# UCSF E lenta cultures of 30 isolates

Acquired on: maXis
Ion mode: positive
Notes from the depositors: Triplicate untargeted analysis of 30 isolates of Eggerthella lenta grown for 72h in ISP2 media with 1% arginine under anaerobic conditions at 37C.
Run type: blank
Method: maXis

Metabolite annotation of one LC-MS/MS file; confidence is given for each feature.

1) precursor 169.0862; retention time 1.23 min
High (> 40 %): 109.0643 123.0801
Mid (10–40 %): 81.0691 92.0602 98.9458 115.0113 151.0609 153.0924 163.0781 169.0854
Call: Main product ions: 123.0801 C8H11O+, 109.0643 C7H9O+, 81.0691 C6H9+. Composition C9H13O3+; not identified further. (p = 0.98)

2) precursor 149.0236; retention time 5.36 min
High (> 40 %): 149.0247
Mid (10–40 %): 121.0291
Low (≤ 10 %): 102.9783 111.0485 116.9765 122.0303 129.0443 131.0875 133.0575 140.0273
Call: Composition C8H5O3+; not identified further. (p = 1.00)

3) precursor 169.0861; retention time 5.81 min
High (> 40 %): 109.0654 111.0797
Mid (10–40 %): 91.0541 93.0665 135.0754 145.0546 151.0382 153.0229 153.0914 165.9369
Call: Peaks explained: 111.0797 C7H11O+, 109.0654 C7H9O+. Composition C9H13O3+; not identified further. (p = 0.99)

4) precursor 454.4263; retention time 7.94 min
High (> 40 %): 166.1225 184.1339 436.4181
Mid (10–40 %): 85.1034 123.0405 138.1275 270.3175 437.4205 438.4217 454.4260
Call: Peaks explained: 436.4181 C28H54NO2+, 166.1225 C10H16NO+. Composition C28H56NO3+; not identified further. (p = 0.98)
